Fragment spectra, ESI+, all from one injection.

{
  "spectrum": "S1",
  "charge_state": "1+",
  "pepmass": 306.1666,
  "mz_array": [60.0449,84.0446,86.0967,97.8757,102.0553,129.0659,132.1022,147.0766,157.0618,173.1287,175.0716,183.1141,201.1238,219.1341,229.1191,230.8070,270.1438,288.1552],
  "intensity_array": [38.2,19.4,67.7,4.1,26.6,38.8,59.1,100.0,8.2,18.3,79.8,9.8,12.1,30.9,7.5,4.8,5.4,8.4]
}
Peaks explained: 175.0716 C6H11N2O4+, 147.0766 C5H11N2O3+, 132.1022 C6H14NO2+, 86.0967 C5H12N+. Ion C12H24N3O6+, likely [M+H]+ of C12H23N3O6; structure open. (p = 1.00). It comes off at 0.5 min.
Chance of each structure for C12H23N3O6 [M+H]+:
  Ser-Ser-Leu, CC(C)CC(NC(=O)C(CO)NC(=O)C(N)CO)C(=O)O, p=49%
  Ser-Ser-Ile, CCC(C)C(NC(=O)C(CO)NC(=O)C(N)CO)C(=O)O, p=10%
  not listed, p=41%

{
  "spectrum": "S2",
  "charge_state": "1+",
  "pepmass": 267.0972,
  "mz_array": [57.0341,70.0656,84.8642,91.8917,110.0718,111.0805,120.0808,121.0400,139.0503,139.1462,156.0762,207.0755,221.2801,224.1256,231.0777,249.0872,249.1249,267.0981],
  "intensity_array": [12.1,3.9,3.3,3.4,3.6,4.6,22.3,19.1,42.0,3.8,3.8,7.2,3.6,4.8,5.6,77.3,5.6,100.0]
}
Main product ions: 249.0872 C12H13N2O4+, 139.0503 C6H7N2O2+, 121.0400 C6H5N2O+, 120.0808 C8H10N+, 111.0805 C7H11O+, 57.0341 C3H5O+. Ion formula C12H15N2O5+; adduct and structure open. (p = 0.97). It comes off at 0.5 min.

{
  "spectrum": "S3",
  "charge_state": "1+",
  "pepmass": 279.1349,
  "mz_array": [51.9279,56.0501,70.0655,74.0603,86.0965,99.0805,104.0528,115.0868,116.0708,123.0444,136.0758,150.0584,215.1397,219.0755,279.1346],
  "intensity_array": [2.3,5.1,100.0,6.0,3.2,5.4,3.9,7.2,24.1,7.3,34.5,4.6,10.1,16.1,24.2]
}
Main product ions: 136.0758 C8H10NO+, 123.0444 C7H7O2+, 116.0708 C5H10NO2+, 70.0655 C4H8N+. Ion C14H19N2O4+, likely [M+H]+ of C14H18N2O4; structure open. (p = 0.96). It comes off at 0.5 min.
Chance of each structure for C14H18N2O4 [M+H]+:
  tyrosyl-proline, NC(Cc1ccc(O)cc1)C(=O)N1CCCC1C(=O)O, p=30%
  prolyltyrosine, O=C(O)C(Cc1ccc(O)cc1)NC(=O)C1CCCN1, p=12%
  not listed, p=58%

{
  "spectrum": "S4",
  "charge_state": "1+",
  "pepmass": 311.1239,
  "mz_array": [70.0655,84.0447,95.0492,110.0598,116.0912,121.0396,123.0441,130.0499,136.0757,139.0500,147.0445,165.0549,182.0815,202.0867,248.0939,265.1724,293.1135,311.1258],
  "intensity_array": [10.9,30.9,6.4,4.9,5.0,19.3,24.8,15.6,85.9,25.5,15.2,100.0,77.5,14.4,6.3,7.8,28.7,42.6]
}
Losses: C5H7NO3 (pyroglutamic acid) to 182.0815. Diagnostic: 136.0757 tyrosine immonium. Neutral formula C14H18N2O6 ([M+H]+); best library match Glutamyltyrosine, SMILES C(=O)(CCC(N)C(=O)O)NC(Cc1ccc(O)cc1)C(=O)O. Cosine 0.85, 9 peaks. It comes off at 0.5 min.

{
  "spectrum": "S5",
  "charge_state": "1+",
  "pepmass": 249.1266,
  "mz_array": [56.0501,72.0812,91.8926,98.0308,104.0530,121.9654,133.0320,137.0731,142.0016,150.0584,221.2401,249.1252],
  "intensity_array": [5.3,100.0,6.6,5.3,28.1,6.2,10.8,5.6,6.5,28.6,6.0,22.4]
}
Diagnostic: 72.0812 valine immonium. [M+H]+ of C10H20N2O3S; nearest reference NC(C(=O)NC(CCSC)C(=O)O)C(C)C, or a close isomer. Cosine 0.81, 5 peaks. It comes off at 0.5 min.

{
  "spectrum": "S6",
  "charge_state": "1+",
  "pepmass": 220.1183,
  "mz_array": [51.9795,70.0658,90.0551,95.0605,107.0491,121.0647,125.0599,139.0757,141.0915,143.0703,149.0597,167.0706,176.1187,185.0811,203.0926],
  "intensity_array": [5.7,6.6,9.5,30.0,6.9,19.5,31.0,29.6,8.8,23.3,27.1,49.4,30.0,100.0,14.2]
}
Peaks explained: 185.0811 C9H13O4+, 167.0706 C9H11O3+. Ion C9H18NO5+, likely [M+NH4]+ of C9H14O5; structure open. (p = 0.98). It comes off at 0.6 min.
Chance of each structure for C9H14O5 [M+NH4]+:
  O=C(O)CCC1CCC(CC(=O)O)O1 (in silico), p=12%
  not listed, p=88%

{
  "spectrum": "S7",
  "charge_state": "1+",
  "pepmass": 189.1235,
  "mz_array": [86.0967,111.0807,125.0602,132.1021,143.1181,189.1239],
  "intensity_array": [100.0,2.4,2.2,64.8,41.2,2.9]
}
Fragment formulas: 143.1181 C7H15N2O+, 132.1021 C6H14NO2+, 86.0967 C5H12N+. Ion C8H17N2O3+, likely [M+H]+ of C8H16N2O3; structure open. (p = 0.97). It comes off at 0.6 min.
Chance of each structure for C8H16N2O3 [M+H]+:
  Gly-Ile, CCC(C)C(NC(=O)CN)C(=O)O, p=15%
  Gly-Leu, CC(C)CC(NC(=O)CN)C(=O)O, p=12%
  not listed, p=73%

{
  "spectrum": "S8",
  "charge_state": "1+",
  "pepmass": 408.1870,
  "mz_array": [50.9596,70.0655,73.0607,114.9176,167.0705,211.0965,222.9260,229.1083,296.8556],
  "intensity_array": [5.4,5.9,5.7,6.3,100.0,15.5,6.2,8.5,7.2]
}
Ion C17H30NO10+, likely [M+NH4]+ of C17H26O10; structure open. (p = 0.95). It comes off at 0.6 min.
Chance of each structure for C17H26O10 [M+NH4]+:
  COc1cc(CC(O)CO)cc(OC)c1OC1OC(CO)C(O)C(O)C1O, p=52%
  Todatriol glucoside, COc1cc(CC(O)COC2OC(CO)C(O)C(O)C2O)cc(O)c1OC, p=10%
  COc1cc(CC(O)COC2OC(CO)C(O)C(O)C2O)cc(OC)c1O, p=6%
  not listed, p=32%

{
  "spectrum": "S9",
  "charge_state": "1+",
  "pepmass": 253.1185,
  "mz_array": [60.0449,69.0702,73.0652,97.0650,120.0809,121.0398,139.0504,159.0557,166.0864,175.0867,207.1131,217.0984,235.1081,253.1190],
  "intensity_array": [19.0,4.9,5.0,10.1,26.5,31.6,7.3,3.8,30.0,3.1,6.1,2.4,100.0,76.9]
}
Fragment formulas: 235.1081 C12H15N2O3+, 166.0864 C9H12NO2+, 121.0398 C6H5N2O+, 120.0809 C8H10N+, 97.0650 C6H9O+, 60.0449 C2H6NO+. Ion C12H17N2O4+, likely [M+H]+ of C12H16N2O4; structure open. (p = 0.75). It comes off at 0.6 min.

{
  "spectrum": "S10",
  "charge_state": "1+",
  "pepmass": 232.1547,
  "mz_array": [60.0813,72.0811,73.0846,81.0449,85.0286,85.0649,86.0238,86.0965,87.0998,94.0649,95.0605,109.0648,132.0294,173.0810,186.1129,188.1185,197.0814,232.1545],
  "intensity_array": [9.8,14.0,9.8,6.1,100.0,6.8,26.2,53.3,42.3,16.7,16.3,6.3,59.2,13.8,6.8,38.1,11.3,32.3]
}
Assigned ions: 132.0294 C4H6NO4+, 86.0965 C5H12N+, 85.0286 C4H5O2+. acylcarnitine; CAR 4:0; C11H21NO4; [M+H]+. It comes off at 0.6 min.

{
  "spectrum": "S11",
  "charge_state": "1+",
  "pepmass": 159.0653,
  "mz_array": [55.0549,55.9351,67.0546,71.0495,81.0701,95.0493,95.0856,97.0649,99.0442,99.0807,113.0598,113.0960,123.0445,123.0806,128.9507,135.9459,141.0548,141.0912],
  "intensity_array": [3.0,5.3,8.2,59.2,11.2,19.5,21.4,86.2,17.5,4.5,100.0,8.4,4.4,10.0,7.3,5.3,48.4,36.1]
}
Ion C7H11O4+, likely [M+H]+ of C7H10O4; structure open. (p = 0.88). It comes off at 0.7 min.

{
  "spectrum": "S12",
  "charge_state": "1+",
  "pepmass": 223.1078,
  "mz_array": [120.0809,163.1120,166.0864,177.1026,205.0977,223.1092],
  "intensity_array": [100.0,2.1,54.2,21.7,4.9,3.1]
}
Assigned ions: 205.0977 C11H13N2O2+, 177.1026 C10H13N2O+, 166.0864 C9H12NO2+, 120.0809 C8H10N+. [M+H]+ of C11H14N2O3: Glycyl-phenylalanine, NCC(=O)NC(Cc1ccccc1)C(=O)O, or an isomer much like it. Class: Carboxylic acids and derivatives. (p = 0.93). It comes off at 0.8 min.
Chance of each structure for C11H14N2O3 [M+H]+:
  Glycyl-phenylalanine, NCC(=O)NC(Cc1ccccc1)C(=O)O, p=93%
  not listed, p=7%

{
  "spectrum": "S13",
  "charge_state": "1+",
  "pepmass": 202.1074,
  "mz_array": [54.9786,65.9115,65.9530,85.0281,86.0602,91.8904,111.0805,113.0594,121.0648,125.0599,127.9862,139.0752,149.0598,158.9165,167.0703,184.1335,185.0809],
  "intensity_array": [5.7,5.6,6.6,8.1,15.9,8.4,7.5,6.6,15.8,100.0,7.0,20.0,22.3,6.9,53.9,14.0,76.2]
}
Assigned ions: 185.0809 C9H13O4+, 167.0703 C9H11O3+, 149.0598 C9H9O2+, 139.0752 C8H11O2+, 125.0599 C7H9O2+, 121.0648 C8H9O+. Ion formula C9H16NO4+; adduct and structure open. (p = 1.00). It comes off at 0.8 min.

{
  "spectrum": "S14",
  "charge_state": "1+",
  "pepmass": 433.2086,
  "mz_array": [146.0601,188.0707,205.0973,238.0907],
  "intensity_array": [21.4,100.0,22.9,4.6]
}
Ion C21H29N4O6+, likely [M+H]+ of C21H28N4O6; structure open. (p = 0.96). It comes off at 0.8 min.

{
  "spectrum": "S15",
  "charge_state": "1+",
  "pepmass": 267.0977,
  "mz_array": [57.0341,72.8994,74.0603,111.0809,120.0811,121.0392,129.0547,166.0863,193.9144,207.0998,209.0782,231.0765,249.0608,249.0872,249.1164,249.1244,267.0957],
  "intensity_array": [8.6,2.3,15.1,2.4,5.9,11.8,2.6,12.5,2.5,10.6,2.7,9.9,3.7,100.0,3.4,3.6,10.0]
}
Fragments: 249.0872 C12H13N2O4+, 166.0863 C9H12NO2+, 74.0603 C3H8NO+. Ion formula C12H15N2O5+; adduct and structure open. (p = 0.99). It comes off at 0.9 min.

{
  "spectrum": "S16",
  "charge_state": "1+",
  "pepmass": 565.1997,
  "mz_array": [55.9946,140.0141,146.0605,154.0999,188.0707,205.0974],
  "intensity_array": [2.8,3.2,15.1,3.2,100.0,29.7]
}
Unassigned. It comes off at 1.0 min.

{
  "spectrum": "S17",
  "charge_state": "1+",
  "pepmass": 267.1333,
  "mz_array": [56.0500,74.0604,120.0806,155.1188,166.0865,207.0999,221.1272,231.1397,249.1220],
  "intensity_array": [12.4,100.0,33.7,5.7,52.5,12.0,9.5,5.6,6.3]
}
H-Thr-Phe-OH, C13H18N2O4, [M+H]+, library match (level 2). SMILES CC(O)C(N)C(=O)NC(Cc1ccccc1)C(=O)O. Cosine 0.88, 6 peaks. It comes off at 1.0 min.

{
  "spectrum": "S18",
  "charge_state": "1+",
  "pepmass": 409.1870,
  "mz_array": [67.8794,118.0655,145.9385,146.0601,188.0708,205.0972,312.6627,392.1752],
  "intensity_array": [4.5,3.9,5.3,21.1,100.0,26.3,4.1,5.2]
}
Ion formula C22H25N4O4+; adduct and structure open. (p = 0.99). It comes off at 1.0 min.
Chance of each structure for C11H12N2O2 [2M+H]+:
  Tryptophan, NC(Cc1c[nH]c2ccccc12)C(=O)O, p=30%
  not listed, p=70%

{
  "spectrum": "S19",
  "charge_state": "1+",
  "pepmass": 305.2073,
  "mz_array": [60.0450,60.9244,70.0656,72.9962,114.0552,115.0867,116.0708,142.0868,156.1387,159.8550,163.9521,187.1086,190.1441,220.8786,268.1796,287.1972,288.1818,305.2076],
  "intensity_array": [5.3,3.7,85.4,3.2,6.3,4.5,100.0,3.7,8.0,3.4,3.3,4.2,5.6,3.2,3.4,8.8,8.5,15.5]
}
Ion C14H29N2O5+, likely [M+H]+ of C14H28N2O5; structure open. (p = 0.94). It comes off at 1.0 min.
Chance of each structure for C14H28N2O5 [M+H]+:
  CC(O)CCCCC(O)CC(=O)NC(CCCN)C(=O)O (in silico), p=8%
  NCCCC(NC(=O)CC(O)CCCCCCO)C(=O)O (in silico), p=8%
  CCCCCC(O)C(O)CC(=O)NC(CCCN)C(=O)O (in silico), p=3%
  not listed, p=81%

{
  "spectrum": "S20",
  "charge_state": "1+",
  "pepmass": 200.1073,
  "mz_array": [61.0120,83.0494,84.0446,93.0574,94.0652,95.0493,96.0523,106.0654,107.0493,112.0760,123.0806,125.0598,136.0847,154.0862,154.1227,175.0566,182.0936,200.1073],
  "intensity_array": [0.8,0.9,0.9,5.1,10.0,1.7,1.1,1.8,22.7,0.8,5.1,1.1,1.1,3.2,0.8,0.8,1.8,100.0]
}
Ion C13H14NO+, likely [M+H]+ of C13H13NO; structure open. (p = 0.95). It comes off at 1.1 min.

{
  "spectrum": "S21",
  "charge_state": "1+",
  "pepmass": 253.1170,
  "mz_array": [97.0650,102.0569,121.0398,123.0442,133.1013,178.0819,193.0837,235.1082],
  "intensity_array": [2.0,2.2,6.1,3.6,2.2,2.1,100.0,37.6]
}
No confident match or formula. It comes off at 1.1 min.

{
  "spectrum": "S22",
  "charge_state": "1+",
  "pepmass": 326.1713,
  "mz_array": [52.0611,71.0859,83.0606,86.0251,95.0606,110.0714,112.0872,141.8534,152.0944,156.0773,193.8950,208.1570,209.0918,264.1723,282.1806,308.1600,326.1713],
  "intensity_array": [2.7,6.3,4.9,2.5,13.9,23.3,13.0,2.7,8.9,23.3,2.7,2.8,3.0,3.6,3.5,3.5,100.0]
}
Ion C15H24N3O5+, likely [M+H]+ of C15H23N3O5; structure open. Class: Carboxylic acids and derivatives. (p = 0.85). It comes off at 1.3 min.
Chance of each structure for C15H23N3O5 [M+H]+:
  O=C(O)CCCCCCCC(=O)NC(Cc1cnc[nH]1)C(=O)O (in silico), p=18%
  not listed, p=82%

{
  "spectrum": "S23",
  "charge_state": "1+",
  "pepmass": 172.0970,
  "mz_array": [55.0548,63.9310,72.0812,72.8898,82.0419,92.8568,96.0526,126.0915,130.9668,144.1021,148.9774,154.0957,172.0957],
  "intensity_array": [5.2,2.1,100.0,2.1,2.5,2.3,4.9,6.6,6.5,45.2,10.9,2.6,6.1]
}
Fragments: 144.1021 C7H14NO2+, 72.0812 C4H10N+. Ion formula C8H14NO3+; adduct and structure open. (p = 1.00). It comes off at 1.4 min.

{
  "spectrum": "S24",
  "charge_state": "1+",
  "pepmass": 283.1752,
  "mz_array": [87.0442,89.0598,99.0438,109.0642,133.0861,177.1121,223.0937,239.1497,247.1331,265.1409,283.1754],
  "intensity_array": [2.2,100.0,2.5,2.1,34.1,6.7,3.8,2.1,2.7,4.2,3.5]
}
Assigned ions: 133.0861 C6H13O3+, 89.0598 C4H9O2+. [M+H]+ of Hexaethylene glycol (C12H26O7); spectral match. OCCOCCOCCOCCOCCOCCO. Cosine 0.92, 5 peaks. It comes off at 1.4 min.

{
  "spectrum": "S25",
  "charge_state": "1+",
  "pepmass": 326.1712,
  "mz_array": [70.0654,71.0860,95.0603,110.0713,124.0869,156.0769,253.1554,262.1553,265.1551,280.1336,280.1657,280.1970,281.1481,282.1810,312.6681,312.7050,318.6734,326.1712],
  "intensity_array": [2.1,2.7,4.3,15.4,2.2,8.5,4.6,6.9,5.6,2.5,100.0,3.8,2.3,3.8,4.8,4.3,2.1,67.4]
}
Ion C15H24N3O5+, likely [M+H]+ of C15H23N3O5; structure open. Class: Carboxylic acids and derivatives. (p = 0.79). It comes off at 1.6 min.
Chance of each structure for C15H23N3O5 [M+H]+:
  O=C(O)CCCCCCCC(=O)NC(Cc1cnc[nH]1)C(=O)O (in silico), p=20%
  not listed, p=80%

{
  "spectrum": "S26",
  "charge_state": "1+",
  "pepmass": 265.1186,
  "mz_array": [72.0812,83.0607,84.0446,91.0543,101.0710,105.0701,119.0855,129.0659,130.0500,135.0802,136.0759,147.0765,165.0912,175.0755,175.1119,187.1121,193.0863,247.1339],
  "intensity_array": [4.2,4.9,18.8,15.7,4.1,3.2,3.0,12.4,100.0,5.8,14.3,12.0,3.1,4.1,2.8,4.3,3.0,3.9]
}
C13H16N2O4, [M+H]+: Phenylacetylglutamine or an isomer (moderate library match). C(=O)(O)C(CCC(N)=O)NC(=O)Cc1ccccc1. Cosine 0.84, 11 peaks. It comes off at 1.7 min.

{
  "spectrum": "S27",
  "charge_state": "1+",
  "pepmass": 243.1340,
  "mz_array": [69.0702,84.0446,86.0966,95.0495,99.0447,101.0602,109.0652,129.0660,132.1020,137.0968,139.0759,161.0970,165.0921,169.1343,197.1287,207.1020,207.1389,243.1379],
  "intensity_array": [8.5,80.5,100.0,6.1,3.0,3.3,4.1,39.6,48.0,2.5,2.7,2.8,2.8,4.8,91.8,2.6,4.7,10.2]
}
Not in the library, but it fragments like Pyroglutamylvaline (CC(C)C(NC(=O)C1CCC(=O)N1)C(=O)O) offset by +14.0157 = +CH2. 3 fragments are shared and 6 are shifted. Formula C11H18N2O4, [M+H]+. The scaffold is a hypothesis. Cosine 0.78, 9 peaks. It comes off at 2.0 min.

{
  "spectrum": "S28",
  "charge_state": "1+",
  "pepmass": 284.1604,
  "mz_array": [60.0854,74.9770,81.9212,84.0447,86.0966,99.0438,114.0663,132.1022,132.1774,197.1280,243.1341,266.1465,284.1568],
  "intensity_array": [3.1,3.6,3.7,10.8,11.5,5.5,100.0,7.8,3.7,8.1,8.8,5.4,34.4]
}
Ion formula C13H22N3O4+; adduct and structure open. Another ion of the same compound would help confirm this. (p = 0.91). It comes off at 2.0 min.

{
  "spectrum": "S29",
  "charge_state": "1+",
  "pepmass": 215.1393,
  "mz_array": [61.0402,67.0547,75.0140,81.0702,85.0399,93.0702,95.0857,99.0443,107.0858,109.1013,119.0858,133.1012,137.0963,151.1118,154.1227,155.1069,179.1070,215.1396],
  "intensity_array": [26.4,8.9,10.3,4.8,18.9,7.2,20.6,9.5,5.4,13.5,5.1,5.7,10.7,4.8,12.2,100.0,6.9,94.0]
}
Peaks explained: 155.1069 C9H15O2+, 154.1227 C9H16NO+, 137.0963 C9H13O+, 109.1013 C8H13+, 95.0857 C7H11+, 85.0399 C3H5N2O+. Ion C10H19N2O3+, likely [M+H]+ of C10H18N2O3; structure open. (p = 0.94). It comes off at 2.1 min.
Chance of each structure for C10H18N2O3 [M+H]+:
  Dethiobiotin, CC1NC(=O)NC1CCCCCC(=O)O, p=33%
  not listed, p=67%

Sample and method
Sample origin: Homo sapiens
Acquired on: Q Exactive
Material: skin swab
Study: Pharm vs Control Skin study
